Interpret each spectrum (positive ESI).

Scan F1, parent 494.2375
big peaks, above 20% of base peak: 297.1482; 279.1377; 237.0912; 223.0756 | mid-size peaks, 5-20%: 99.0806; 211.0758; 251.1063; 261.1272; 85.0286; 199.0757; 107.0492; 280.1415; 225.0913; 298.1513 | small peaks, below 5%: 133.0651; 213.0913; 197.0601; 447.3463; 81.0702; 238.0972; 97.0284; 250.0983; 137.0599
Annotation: Likely formula C25H32O9 ([M+NH4]+, ion C25H36NO9+). Retention 2.9 min.
Peak formulas, by exact mass: m/z 297.1482 C19H21O3+; m/z 261.1272 C19H17O+; m/z 251.1063 C17H15O2+; m/z 237.0912 C16H13O2+; m/z 225.0913 C15H13O2+; m/z 223.0756 C15H11O2+; m/z 213.0913 C14H13O2+; m/z 211.0758 C14H11O2+; m/z 199.0757 C13H11O2+; m/z 133.0651 C9H9O+; m/z 107.0492 C7H7O+; m/z 99.0806 C6H11O+; m/z 85.0286 C4H5O2+

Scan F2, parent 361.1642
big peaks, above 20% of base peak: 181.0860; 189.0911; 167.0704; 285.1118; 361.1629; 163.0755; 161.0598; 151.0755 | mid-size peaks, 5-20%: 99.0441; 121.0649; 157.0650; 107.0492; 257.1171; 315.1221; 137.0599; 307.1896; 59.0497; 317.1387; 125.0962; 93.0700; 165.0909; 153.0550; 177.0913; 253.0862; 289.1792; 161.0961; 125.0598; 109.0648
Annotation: The ion is C20H25O6+. Retention 3.0 min.
Peak formulas, by exact mass: m/z 361.1629 C20H25O6+ precursor; m/z 317.1387 C18H21O5+ loss of C2H4O; m/z 315.1221 C18H19O5+ loss of C2H6O; m/z 289.1792 C18H25O3+ loss of C2O3; m/z 285.1118 C17H17O4+ loss of C3H8O2; m/z 257.1171 C16H17O3+; m/z 189.0911 C12H13O2+; m/z 181.0860 C10H13O3+; m/z 177.0913 C11H13O2+; m/z 167.0704 C9H11O3+; m/z 165.0909 C10H13O2+; m/z 163.0755 C10H11O2+; m/z 161.0961 C11H13O+; m/z 161.0598 C10H9O2+; m/z 157.0650 C11H9O+; m/z 153.0550 C8H9O3+; m/z 151.0755 C9H11O2+; m/z 137.0599 C8H9O2+; m/z 125.0598 C7H9O2+; m/z 121.0649 C8H9O+; m/z 109.0648 C7H9O+; m/z 107.0492 C7H7O+; m/z 99.0441 C5H7O2+; m/z 93.0700 C7H9+; m/z 59.0497 C3H7O+

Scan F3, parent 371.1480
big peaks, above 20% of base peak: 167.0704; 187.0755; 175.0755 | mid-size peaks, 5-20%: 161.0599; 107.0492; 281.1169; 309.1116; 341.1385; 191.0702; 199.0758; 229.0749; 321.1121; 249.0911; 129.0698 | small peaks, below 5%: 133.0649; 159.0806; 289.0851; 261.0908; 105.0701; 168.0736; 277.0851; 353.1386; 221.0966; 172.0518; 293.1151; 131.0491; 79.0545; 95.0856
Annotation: Best ion formula, uncertain: C21H23O6+. Retention 3.0 min.
Peak formulas, by exact mass: m/z 341.1385 C20H21O5+ loss of CH2O; m/z 321.1121 C20H17O4+ loss of CH6O2; m/z 309.1116 C19H17O4+ loss of C2H6O2; m/z 289.0851 C19H13O3+ loss of C2H10O3; m/z 281.1169 C18H17O3+ loss of C3H6O3; m/z 261.0908 C18H13O2+; m/z 249.0911 C17H13O2+; m/z 199.0758 C13H11O2+; m/z 191.0702 C11H11O3+; m/z 187.0755 C12H11O2+; m/z 175.0755 C11H11O2+; m/z 167.0704 C9H11O3+; m/z 161.0599 C10H9O2+; m/z 159.0806 C11H11O+; m/z 133.0649 C9H9O+; m/z 129.0698 C10H9+; m/z 107.0492 C7H7O+

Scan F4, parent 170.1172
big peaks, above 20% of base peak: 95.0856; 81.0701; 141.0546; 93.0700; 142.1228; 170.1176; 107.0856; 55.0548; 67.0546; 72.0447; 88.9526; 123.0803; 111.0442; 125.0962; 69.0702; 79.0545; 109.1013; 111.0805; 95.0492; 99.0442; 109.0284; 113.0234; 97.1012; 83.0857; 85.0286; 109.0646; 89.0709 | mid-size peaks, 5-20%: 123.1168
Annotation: The ion is C9H16NO2+. Possibly formed in the source. Retention 3.1 min.
Peak formulas, by exact mass: m/z 170.1176 C9H16NO2+ precursor; m/z 111.0805 C7H11O+ loss of C2H5NO; m/z 111.0442 C6H7O2+ loss of C3H9N; m/z 109.1013 C8H13+ loss of CH3NO2; m/z 109.0646 C7H9O+ loss of C2H7NO; m/z 107.0856 C8H11+ loss of CH5NO2; m/z 99.0442 C5H7O2+ loss of C4H9N; m/z 97.1012 C7H13+ loss of C2H3NO2; m/z 95.0856 C7H11+ loss of C2H5NO2; m/z 95.0492 C6H7O+ loss of C3H9NO; m/z 93.0700 C7H9+ loss of C2H7NO2; m/z 85.0286 C4H5O2+ loss of C5H11N; m/z 83.0857 C6H11+ loss of C3H5NO2; m/z 81.0701 C6H9+ loss of C3H7NO2; m/z 79.0545 C6H7+ loss of C3H9NO2; m/z 69.0702 C5H9+; m/z 67.0546 C5H7+; m/z 55.0548 C4H7+

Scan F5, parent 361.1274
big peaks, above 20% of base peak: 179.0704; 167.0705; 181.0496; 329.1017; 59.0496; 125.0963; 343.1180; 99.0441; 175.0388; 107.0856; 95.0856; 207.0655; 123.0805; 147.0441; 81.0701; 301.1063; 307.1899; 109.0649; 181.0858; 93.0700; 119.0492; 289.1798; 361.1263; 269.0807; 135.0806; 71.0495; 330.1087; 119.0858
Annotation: The ion is C19H21O7+. Retention 3.2 min.
Peak formulas, by exact mass: m/z 361.1263 C19H21O7+ precursor; m/z 343.1180 C19H19O6+ loss of H2O; m/z 330.1087 C18H18O6+•; m/z 329.1017 C18H17O6+ loss of CH4O; m/z 301.1063 C17H17O5+ loss of C2H4O2; m/z 269.0807 C16H13O4+ loss of C3H8O3; m/z 207.0655 C11H11O4+; m/z 181.0858 C10H13O3+; m/z 181.0496 C9H9O4+; m/z 179.0704 C10H11O3+; m/z 175.0388 C10H7O3+; m/z 167.0705 C9H11O3+; m/z 147.0441 C9H7O2+; m/z 135.0806 C9H11O+; m/z 119.0858 C9H11+; m/z 119.0492 C8H7O+; m/z 109.0649 C7H9O+; m/z 107.0856 C8H11+; m/z 99.0441 C5H7O2+; m/z 95.0856 C7H11+; m/z 93.0700 C7H9+; m/z 81.0701 C6H9+; m/z 71.0495 C4H7O+; m/z 59.0496 C3H7O+

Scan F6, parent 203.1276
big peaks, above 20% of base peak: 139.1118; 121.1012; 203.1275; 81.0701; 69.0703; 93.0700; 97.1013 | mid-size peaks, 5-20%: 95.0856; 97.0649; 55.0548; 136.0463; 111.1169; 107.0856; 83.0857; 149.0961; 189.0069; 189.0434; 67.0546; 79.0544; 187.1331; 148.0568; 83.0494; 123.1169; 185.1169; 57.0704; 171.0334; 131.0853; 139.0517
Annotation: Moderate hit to Sebacic acid, O=C(O)CCCCCCCCC(=O)O; C10H18O4 as [M+H]+. The formula is firmer than the structure. Lipid shorthand: FA 10:1;O2. Class: Lipids and lipid-like molecules / Fatty Acyls. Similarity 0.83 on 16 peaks. Retention 3.2 min.
Peak formulas, by exact mass: m/z 203.1275 C10H19O4+ precursor; m/z 149.0961 C10H13O+ loss of 3 H2O; m/z 139.1118 C9H15O+ loss of CH2O2 + H2O; m/z 131.0853 C10H11+ loss of H8O4; m/z 111.1169 C8H15+ loss of C2H4O4; m/z 107.0856 C8H11+ loss of C2H8O4; m/z 97.1013 C7H13+; m/z 97.0649 C6H9O+; m/z 95.0856 C7H11+; m/z 93.0700 C7H9+; m/z 83.0494 C5H7O+; m/z 81.0701 C6H9+; m/z 79.0544 C6H7+; m/z 69.0703 C5H9+; m/z 67.0546 C5H7+; m/z 55.0548 C4H7+

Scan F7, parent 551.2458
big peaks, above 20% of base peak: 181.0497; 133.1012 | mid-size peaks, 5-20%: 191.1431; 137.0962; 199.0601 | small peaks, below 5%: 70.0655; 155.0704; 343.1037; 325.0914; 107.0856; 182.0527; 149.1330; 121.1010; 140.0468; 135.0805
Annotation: Likely formula C28H38O11 ([M+H]+, ion C28H39O11+). Class: Tannins. Retention 3.2 min.
Ranked candidates for C28H38O11 [M+H]+: COc1cc(C(=O)OCC2OC(OC(C)C=CC3C(C)=CC(=O)CC3(C)C)C(O)C(O)C2O)cc(OC)c1O (in silico) 22%; none of these 78%
Peak formulas, by exact mass: m/z 199.0601 C9H11O5+; m/z 191.1431 C13H19O+; m/z 181.0497 C9H9O4+; m/z 155.0704 C8H11O3+; m/z 137.0962 C9H13O+

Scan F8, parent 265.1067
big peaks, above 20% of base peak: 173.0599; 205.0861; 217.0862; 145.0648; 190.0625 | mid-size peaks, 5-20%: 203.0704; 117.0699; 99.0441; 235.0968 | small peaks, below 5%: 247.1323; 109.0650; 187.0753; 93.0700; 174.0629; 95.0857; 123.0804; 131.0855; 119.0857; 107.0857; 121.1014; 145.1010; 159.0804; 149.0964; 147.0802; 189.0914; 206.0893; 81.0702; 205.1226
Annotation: The ion is C14H17O5+. Retention 3.3 min.
Peak formulas, by exact mass: m/z 235.0968 C13H15O4+ loss of CH2O; m/z 217.0862 C13H13O3+ loss of CH4O2; m/z 205.0861 C12H13O3+ loss of C2H4O2; m/z 203.0704 C12H11O3+ loss of C2H6O2; m/z 190.0625 C11H10O3+•; m/z 173.0599 C11H9O2+ loss of C3H8O3; m/z 145.0648 C10H9O+; m/z 117.0699 C9H9+; m/z 99.0441 C5H7O2+

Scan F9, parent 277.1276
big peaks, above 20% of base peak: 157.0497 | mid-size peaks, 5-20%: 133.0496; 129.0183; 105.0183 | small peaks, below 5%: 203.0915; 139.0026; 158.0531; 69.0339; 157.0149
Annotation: [M+H]+ of Triethyl citrate (C12H20O7); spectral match. O(CC)C(=O)CC(O)(CC(=O)OCC)C(=O)OCC. Belongs to Organic acids and derivatives / Carboxylic acids and derivatives. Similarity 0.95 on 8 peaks. Retention 3.4 min.
Peak formulas, by exact mass: m/z 203.0915 C9H15O5+ loss of C3H6O2; m/z 157.0497 C7H9O4+; m/z 133.0496 C5H9O4+; m/z 129.0183 C5H5O4+; m/z 105.0183 C3H5O4+

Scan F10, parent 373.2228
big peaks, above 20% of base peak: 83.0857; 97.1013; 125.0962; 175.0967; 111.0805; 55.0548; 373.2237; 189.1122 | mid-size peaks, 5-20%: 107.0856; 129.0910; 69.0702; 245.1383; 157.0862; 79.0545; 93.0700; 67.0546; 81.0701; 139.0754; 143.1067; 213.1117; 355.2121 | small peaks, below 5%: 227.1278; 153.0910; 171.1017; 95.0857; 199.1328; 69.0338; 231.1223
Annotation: Best ion formula, uncertain: C19H33O7+. Retention 3.5 min.
Peak formulas, by exact mass: m/z 373.2237 C19H33O7+ precursor; m/z 355.2121 C19H31O6+ loss of H2O; m/z 245.1383 C12H21O5+; m/z 227.1278 C12H19O4+; m/z 213.1117 C11H17O4+; m/z 199.1328 C11H19O3+; m/z 189.1122 C9H17O4+; m/z 175.0967 C8H15O4+; m/z 171.1017 C9H15O3+; m/z 157.0862 C8H13O3+; m/z 153.0910 C9H13O2+; m/z 143.1067 C8H15O2+; m/z 139.0754 C8H11O2+; m/z 129.0910 C7H13O2+; m/z 111.0805 C7H11O+; m/z 107.0856 C8H11+; m/z 97.1013 C7H13+; m/z 95.0857 C7H11+; m/z 93.0700 C7H9+; m/z 83.0857 C6H11+; m/z 81.0701 C6H9+; m/z 79.0545 C6H7+; m/z 69.0702 C5H9+; m/z 69.0338 C4H5O+; m/z 67.0546 C5H7+; m/z 55.0548 C4H7+

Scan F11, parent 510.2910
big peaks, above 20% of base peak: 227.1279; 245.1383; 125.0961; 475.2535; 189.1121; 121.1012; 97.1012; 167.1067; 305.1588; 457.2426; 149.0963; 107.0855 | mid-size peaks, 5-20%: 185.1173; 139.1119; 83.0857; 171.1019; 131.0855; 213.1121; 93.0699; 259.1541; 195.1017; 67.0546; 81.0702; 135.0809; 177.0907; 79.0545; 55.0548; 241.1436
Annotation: Likely formula C23H40O11 ([M+NH4]+, ion C23H44NO11+). Retention 3.5 min.
Peak formulas, by exact mass: m/z 475.2535 C23H39O10+ loss of H2O + NH3; m/z 457.2426 C23H37O9+ loss of 2 H2O + NH3; m/z 305.1588 C14H25O7+; m/z 259.1541 C13H23O5+; m/z 245.1383 C12H21O5+; m/z 241.1436 C13H21O4+; m/z 227.1279 C12H19O4+; m/z 213.1121 C11H17O4+; m/z 195.1017 C11H15O3+; m/z 189.1121 C9H17O4+; m/z 185.1173 C10H17O3+; m/z 177.0907 C11H13O2+; m/z 171.1019 C9H15O3+; m/z 167.1067 C10H15O2+; m/z 149.0963 C10H13O+; m/z 139.1119 C9H15O+; m/z 135.0809 C9H11O+; m/z 131.0855 C10H11+; m/z 107.0855 C8H11+; m/z 97.1012 C7H13+; m/z 93.0699 C7H9+; m/z 83.0857 C6H11+; m/z 81.0702 C6H9+; m/z 79.0545 C6H7+; m/z 67.0546 C5H7+; m/z 55.0548 C4H7+

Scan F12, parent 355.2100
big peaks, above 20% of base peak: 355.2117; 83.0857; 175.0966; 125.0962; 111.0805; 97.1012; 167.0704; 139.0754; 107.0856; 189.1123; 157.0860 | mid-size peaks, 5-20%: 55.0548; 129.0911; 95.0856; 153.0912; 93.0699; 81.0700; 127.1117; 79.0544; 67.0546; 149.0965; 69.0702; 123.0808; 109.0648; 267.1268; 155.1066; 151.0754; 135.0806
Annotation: Best ion formula, uncertain: C19H31O6+. Retention 3.5 min.
Peak formulas, by exact mass: m/z 355.2117 C19H31O6+ precursor; m/z 189.1123 C9H17O4+; m/z 175.0966 C8H15O4+; m/z 167.0704 C9H11O3+; m/z 157.0860 C8H13O3+; m/z 155.1066 C9H15O2+; m/z 153.0912 C9H13O2+; m/z 151.0754 C9H11O2+; m/z 149.0965 C10H13O+; m/z 139.0754 C8H11O2+; m/z 135.0806 C9H11O+; m/z 129.0911 C7H13O2+; m/z 127.1117 C8H15O+; m/z 111.0805 C7H11O+; m/z 109.0648 C7H9O+; m/z 107.0856 C8H11+; m/z 97.1012 C7H13+; m/z 95.0856 C7H11+; m/z 93.0699 C7H9+; m/z 83.0857 C6H11+; m/z 81.0700 C6H9+; m/z 79.0544 C6H7+; m/z 69.0702 C5H9+; m/z 67.0546 C5H7+; m/z 55.0548 C4H7+

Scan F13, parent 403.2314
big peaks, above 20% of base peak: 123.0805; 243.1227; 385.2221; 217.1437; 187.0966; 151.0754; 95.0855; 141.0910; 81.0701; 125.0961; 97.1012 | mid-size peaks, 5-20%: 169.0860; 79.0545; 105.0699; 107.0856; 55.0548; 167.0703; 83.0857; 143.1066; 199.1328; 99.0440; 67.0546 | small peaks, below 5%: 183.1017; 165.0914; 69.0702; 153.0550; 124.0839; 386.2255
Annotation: Ion C20H35O8+; neutral C20H34O8, RDBE 4; structure open. Retention 3.5 min.
Peak formulas, by exact mass: m/z 385.2221 C20H33O7+ loss of H2O; m/z 243.1227 C12H19O5+; m/z 217.1437 C11H21O4+; m/z 199.1328 C11H19O3+; m/z 187.0966 C9H15O4+; m/z 183.1017 C10H15O3+; m/z 169.0860 C9H13O3+; m/z 167.0703 C9H11O3+; m/z 165.0914 C10H13O2+; m/z 151.0754 C9H11O2+; m/z 143.1066 C8H15O2+; m/z 141.0910 C8H13O2+; m/z 107.0856 C8H11+; m/z 105.0699 C8H9+; m/z 99.0440 C5H7O2+; m/z 97.1012 C7H13+; m/z 95.0855 C7H11+; m/z 83.0857 C6H11+; m/z 81.0701 C6H9+; m/z 79.0545 C6H7+; m/z 69.0702 C5H9+; m/z 67.0546 C5H7+; m/z 55.0548 C4H7+

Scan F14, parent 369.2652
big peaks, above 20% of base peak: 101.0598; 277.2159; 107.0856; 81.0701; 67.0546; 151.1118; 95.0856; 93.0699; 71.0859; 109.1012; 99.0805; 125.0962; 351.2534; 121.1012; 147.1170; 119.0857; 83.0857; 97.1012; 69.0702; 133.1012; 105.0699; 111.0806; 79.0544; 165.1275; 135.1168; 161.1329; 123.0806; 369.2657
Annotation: Best ion formula, uncertain: C21H37O5+. Retention 3.6 min.
Peak formulas, by exact mass: m/z 369.2657 C21H37O5+ precursor; m/z 351.2534 C21H35O4+ loss of H2O; m/z 277.2159 C18H29O2+ loss of C3H8O3; m/z 165.1275 C11H17O+; m/z 161.1329 C12H17+; m/z 151.1118 C10H15O+; m/z 147.1170 C11H15+; m/z 135.1168 C10H15+; m/z 119.0857 C9H11+; m/z 111.0806 C7H11O+; m/z 109.1012 C8H13+; m/z 107.0856 C8H11+; m/z 105.0699 C8H9+; m/z 101.0598 C5H9O2+; m/z 99.0805 C6H11O+; m/z 97.1012 C7H13+; m/z 95.0856 C7H11+; m/z 93.0699 C7H9+; m/z 83.0857 C6H11+; m/z 81.0701 C6H9+; m/z 79.0544 C6H7+; m/z 71.0859 C5H11+; m/z 69.0702 C5H9+; m/z 67.0546 C5H7+

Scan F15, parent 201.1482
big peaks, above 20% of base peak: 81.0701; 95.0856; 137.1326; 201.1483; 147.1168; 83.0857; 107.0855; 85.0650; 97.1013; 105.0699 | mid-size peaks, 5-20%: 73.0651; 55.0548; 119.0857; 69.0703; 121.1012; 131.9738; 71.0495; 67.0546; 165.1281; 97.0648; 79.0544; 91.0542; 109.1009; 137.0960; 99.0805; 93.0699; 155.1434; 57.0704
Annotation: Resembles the [M+H]+ spectrum of FA 12:2;O2 (m/z 229.1434); the precursor differs by -CO. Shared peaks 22, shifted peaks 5. Formula C11H20O3, [M+H]+. The scaffold is a hypothesis. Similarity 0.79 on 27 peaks. Retention 3.7 min.
Peak formulas, by exact mass: m/z 201.1483 C11H21O3+ precursor; m/z 165.1281 C11H17O+ loss of 2 H2O; m/z 155.1434 C10H19O+ loss of CH2O2; m/z 147.1168 C11H15+ loss of 3 H2O; m/z 137.1326 C10H17+ loss of CH2O2 + H2O; m/z 119.0857 C9H11+ loss of C2H10O3; m/z 109.1009 C8H13+ loss of C3H8O3; m/z 107.0855 C8H11+ loss of C3H10O3; m/z 105.0699 C8H9+ loss of C3H12O3; m/z 99.0805 C6H11O+; m/z 97.0648 C6H9O+; m/z 95.0856 C7H11+; m/z 93.0699 C7H9+; m/z 91.0542 C7H7+; m/z 85.0650 C5H9O+; m/z 83.0857 C6H11+; m/z 81.0701 C6H9+; m/z 79.0544 C6H7+; m/z 73.0651 C4H9O+; m/z 71.0495 C4H7O+; m/z 69.0703 C5H9+; m/z 67.0546 C5H7+; m/z 57.0704 C4H9+; m/z 55.0548 C4H7+

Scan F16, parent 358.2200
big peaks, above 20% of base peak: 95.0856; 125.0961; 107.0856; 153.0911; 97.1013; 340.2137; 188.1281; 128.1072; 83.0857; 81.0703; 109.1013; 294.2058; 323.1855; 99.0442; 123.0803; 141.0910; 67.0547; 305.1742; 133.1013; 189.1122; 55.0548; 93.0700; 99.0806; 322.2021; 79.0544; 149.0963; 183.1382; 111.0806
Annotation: The ion is C18H32NO6+. Retention 3.8 min.
Peak formulas, by exact mass: m/z 340.2137 C18H30NO5+ loss of H2O; m/z 323.1855 C18H27O5+ loss of H2O + NH3; m/z 322.2021 C18H28NO4+ loss of 2 H2O; m/z 305.1742 C18H25O4+ loss of 2 H2O + NH3; m/z 294.2058 C17H28NO3+ loss of CH2O2 + H2O; m/z 189.1122 C9H17O4+; m/z 188.1281 C9H18NO3+; m/z 183.1382 C11H19O2+; m/z 153.0911 C9H13O2+; m/z 149.0963 C10H13O+; m/z 141.0910 C8H13O2+; m/z 111.0806 C7H11O+; m/z 109.1013 C8H13+; m/z 107.0856 C8H11+; m/z 99.0806 C6H11O+; m/z 99.0442 C5H7O2+; m/z 97.1013 C7H13+; m/z 95.0856 C7H11+; m/z 93.0700 C7H9+; m/z 83.0857 C6H11+; m/z 81.0703 C6H9+; m/z 79.0544 C6H7+; m/z 67.0547 C5H7+; m/z 55.0548 C4H7+

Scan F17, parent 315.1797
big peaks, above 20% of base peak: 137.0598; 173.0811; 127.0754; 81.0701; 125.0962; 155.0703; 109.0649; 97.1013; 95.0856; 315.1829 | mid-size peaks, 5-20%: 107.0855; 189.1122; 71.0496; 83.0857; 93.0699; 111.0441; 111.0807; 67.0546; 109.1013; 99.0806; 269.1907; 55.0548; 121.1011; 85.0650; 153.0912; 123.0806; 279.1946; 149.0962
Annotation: The ion is C16H27O6+. Retention 3.9 min.
Peak formulas, by exact mass: m/z 315.1829 C16H27O6+ precursor; m/z 189.1122 C9H17O4+; m/z 173.0811 C8H13O4+; m/z 155.0703 C8H11O3+; m/z 153.0912 C9H13O2+; m/z 149.0962 C10H13O+; m/z 137.0598 C8H9O2+; m/z 127.0754 C7H11O2+; m/z 111.0807 C7H11O+; m/z 111.0441 C6H7O2+; m/z 109.1013 C8H13+; m/z 109.0649 C7H9O+; m/z 107.0855 C8H11+; m/z 99.0806 C6H11O+; m/z 97.1013 C7H13+; m/z 95.0856 C7H11+; m/z 93.0699 C7H9+; m/z 85.0650 C5H9O+; m/z 83.0857 C6H11+; m/z 81.0701 C6H9+; m/z 71.0496 C4H7O+; m/z 67.0546 C5H7+; m/z 55.0548 C4H7+

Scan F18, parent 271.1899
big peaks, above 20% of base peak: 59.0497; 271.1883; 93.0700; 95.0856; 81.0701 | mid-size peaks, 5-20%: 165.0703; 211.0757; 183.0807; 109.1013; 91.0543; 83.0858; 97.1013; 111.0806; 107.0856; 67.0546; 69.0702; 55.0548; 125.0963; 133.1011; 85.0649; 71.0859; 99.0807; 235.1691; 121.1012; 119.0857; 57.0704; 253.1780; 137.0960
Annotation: Likely formula C15H26O4 ([M+H]+, ion C15H27O4+). Retention 4.0 min.
Peak formulas, by exact mass: m/z 271.1883 C15H27O4+ precursor; m/z 235.1691 C15H23O2+ loss of 2 H2O; m/z 137.0960 C9H13O+; m/z 119.0857 C9H11+; m/z 111.0806 C7H11O+; m/z 109.1013 C8H13+; m/z 107.0856 C8H11+; m/z 99.0807 C6H11O+; m/z 97.1013 C7H13+; m/z 95.0856 C7H11+; m/z 93.0700 C7H9+; m/z 91.0543 C7H7+; m/z 85.0649 C5H9O+; m/z 83.0858 C6H11+; m/z 81.0701 C6H9+; m/z 71.0859 C5H11+; m/z 69.0702 C5H9+; m/z 67.0546 C5H7+; m/z 59.0497 C3H7O+; m/z 57.0704 C4H9+; m/z 55.0548 C4H7+

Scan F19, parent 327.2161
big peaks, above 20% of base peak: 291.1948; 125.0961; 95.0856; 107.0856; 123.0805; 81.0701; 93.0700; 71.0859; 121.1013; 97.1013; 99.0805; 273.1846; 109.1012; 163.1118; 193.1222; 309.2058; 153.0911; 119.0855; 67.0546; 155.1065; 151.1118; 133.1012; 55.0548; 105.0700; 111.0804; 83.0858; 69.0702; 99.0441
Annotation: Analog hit: FA 18:2;O3 | [M+H-H2O]+ | delta +15.9949 | +O. (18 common, 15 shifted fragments) Ion formula C18H31O5+. Treat the relationship as a lead only. Retention 4.0 min.
Peak formulas, by exact mass: m/z 309.2058 C18H29O4+ loss of H2O; m/z 291.1948 C18H27O3+ loss of 2 H2O; m/z 273.1846 C18H25O2+ loss of 3 H2O; m/z 193.1222 C12H17O2+; m/z 163.1118 C11H15O+; m/z 153.0911 C9H13O2+; m/z 151.1118 C10H15O+; m/z 119.0855 C9H11+; m/z 111.0804 C7H11O+; m/z 109.1012 C8H13+; m/z 107.0856 C8H11+; m/z 105.0700 C8H9+; m/z 99.0805 C6H11O+; m/z 99.0441 C5H7O2+; m/z 97.1013 C7H13+; m/z 95.0856 C7H11+; m/z 93.0700 C7H9+; m/z 83.0858 C6H11+; m/z 81.0701 C6H9+; m/z 69.0702 C5H9+; m/z 67.0546 C5H7+; m/z 55.0548 C4H7+

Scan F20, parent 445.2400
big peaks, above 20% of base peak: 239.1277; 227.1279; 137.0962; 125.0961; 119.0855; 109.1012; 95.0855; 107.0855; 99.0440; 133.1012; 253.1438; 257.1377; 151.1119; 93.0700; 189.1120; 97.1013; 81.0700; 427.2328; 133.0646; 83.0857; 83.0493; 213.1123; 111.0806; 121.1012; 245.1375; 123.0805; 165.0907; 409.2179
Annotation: The ion is C22H37O9+. Retention 4.1 min.
Peak formulas, by exact mass: m/z 427.2328 C22H35O8+ loss of H2O; m/z 257.1377 C13H21O5+; m/z 253.1438 C14H21O4+; m/z 245.1375 C12H21O5+; m/z 239.1277 C13H19O4+; m/z 227.1279 C12H19O4+; m/z 213.1123 C11H17O4+; m/z 189.1120 C9H17O4+; m/z 165.0907 C10H13O2+; m/z 151.1119 C10H15O+; m/z 137.0962 C9H13O+; m/z 133.0646 C9H9O+; m/z 119.0855 C9H11+; m/z 111.0806 C7H11O+; m/z 109.1012 C8H13+; m/z 107.0855 C8H11+; m/z 99.0440 C5H7O2+; m/z 97.1013 C7H13+; m/z 95.0855 C7H11+; m/z 93.0700 C7H9+; m/z 83.0857 C6H11+; m/z 83.0493 C5H7O+; m/z 81.0700 C6H9+

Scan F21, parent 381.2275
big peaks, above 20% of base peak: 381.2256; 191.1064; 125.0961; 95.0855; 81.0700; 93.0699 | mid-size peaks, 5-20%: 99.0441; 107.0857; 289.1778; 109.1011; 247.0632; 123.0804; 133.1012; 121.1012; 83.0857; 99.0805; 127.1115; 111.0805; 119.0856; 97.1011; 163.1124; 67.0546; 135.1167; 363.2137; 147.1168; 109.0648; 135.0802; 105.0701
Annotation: Best ion formula, uncertain: C21H33O6+. This ion alone may not settle the call. Retention 4.1 min.
Peak formulas, by exact mass: m/z 381.2256 C21H33O6+ precursor; m/z 191.1064 C12H15O2+; m/z 163.1124 C11H15O+; m/z 147.1168 C11H15+; m/z 135.1167 C10H15+; m/z 135.0802 C9H11O+; m/z 127.1115 C8H15O+; m/z 119.0856 C9H11+; m/z 111.0805 C7H11O+; m/z 109.1011 C8H13+; m/z 109.0648 C7H9O+; m/z 107.0857 C8H11+; m/z 105.0701 C8H9+; m/z 99.0805 C6H11O+; m/z 99.0441 C5H7O2+; m/z 97.1011 C7H13+; m/z 95.0855 C7H11+; m/z 93.0699 C7H9+; m/z 83.0857 C6H11+; m/z 81.0700 C6H9+; m/z 67.0546 C5H7+

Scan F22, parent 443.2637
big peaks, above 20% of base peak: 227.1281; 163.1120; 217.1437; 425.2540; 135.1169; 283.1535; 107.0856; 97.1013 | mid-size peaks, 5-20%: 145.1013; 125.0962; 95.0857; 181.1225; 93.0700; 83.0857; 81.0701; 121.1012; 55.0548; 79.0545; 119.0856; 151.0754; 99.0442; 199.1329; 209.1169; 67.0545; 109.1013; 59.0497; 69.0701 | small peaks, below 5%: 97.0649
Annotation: The ion is C23H39O8+. Retention 4.2 min.
Peak formulas, by exact mass: m/z 425.2540 C23H37O7+ loss of H2O; m/z 283.1535 C15H23O5+; m/z 227.1281 C12H19O4+; m/z 217.1437 C11H21O4+; m/z 209.1169 C12H17O3+; m/z 199.1329 C11H19O3+; m/z 181.1225 C11H17O2+; m/z 163.1120 C11H15O+; m/z 151.0754 C9H11O2+; m/z 145.1013 C11H13+; m/z 135.1169 C10H15+; m/z 119.0856 C9H11+; m/z 109.1013 C8H13+; m/z 107.0856 C8H11+; m/z 99.0442 C5H7O2+; m/z 97.1013 C7H13+; m/z 97.0649 C6H9O+; m/z 95.0857 C7H11+; m/z 93.0700 C7H9+; m/z 83.0857 C6H11+; m/z 81.0701 C6H9+; m/z 79.0545 C6H7+; m/z 69.0701 C5H9+; m/z 67.0545 C5H7+; m/z 59.0497 C3H7O+; m/z 55.0548 C4H7+

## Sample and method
Organism or sample type: Homo sapiens
Acquired on: Q Exactive
Preparation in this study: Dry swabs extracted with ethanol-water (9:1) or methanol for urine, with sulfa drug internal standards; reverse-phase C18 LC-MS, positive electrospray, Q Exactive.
Sample: clinical group: healthy; method: C18 positive ESI, Q Exactive; material: nasal cavity; extract: ethanol-water (9:1)
Dataset: Amerindians UrbanizationGradient
Tags: feces, urine, skin, urban
